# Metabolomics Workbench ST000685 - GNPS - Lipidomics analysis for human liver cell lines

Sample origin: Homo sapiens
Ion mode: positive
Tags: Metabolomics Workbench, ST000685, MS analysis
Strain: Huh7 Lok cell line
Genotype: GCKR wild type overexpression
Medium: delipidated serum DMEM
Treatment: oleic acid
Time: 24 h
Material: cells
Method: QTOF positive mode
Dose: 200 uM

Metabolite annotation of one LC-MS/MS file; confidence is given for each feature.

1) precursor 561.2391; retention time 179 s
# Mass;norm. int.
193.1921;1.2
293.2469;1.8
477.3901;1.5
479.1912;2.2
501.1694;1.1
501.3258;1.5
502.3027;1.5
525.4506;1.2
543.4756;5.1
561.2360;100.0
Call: Not annotated.

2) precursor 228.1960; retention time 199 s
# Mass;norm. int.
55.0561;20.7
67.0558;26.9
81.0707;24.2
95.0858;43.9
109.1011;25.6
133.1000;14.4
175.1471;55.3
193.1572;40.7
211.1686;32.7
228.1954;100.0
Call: Ion formula C13H26NO2+; adduct and structure open. Class: Fatty Acyls. Estimated probability 1.00.

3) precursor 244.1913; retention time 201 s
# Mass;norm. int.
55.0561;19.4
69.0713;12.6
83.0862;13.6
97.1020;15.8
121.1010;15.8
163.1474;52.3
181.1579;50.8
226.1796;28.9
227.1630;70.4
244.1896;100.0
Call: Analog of Brassylic acid (O=C(O)CCCCCCCCCCCC(=O)O); mass difference -0.9840, +HN -O. (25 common, 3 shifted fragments) Ion C13H26NO3+, neutral C13H25NO3. The formula is firmer than the structure.

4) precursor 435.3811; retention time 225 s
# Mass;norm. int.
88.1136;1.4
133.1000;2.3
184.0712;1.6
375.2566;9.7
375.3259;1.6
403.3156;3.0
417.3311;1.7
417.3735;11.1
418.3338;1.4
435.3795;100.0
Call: No confident match or formula.

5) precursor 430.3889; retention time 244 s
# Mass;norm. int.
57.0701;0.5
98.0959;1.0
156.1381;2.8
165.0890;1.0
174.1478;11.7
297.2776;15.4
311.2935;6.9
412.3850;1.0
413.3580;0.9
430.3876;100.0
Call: Ion C25H52NO4+, likely [M+H]+ of C25H51NO4; structure open. Class: Fatty Acyls. Estimated probability 0.91.
Possible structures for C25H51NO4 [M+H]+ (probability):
  CCCCCCCCCCCCCCCC(=O)OC(C)CN(CC(C)O)CC(C)O (in silico), p=0.13
  something else, p=0.87

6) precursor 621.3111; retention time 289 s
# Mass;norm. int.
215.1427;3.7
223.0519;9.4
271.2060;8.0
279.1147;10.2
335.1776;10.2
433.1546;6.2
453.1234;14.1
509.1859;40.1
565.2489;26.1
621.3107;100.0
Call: Ion C33H51O7P2+, likely [M+H]+ of C33H50O7P2; structure open. Class: Benzene and substituted derivatives. Estimated probability 0.95.
Possible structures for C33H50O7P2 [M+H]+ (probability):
  CC(C)(C)c1ccc(OP2OCC3(CO2)COP(=O)(Oc2ccc(C(C)(C)C)cc2C(C)(C)C)OC3)c(C(C)(C)C)c1, p=0.30
  CC(C)(C)c1ccc(OP2(=O)OCC3(CO2)COP(=O)(c2ccc(C(C)(C)C)cc2C(C)(C)C)OC3)c(C(C)(C)C)c1 (in silico), p=0.04
  something else, p=0.66

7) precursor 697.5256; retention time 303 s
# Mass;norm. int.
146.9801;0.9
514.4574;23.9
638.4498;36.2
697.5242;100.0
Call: [M+Na]+ of SM 32:1;O2, C37H75N2O6P. Estimated probability 0.96.

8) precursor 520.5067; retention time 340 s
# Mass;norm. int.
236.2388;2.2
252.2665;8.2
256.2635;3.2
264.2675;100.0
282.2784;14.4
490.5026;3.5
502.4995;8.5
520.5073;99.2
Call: [M+H-H2O]+ of Cer 18:1;O2/16:0, C34H67NO3 (rule-based lipid annotation).
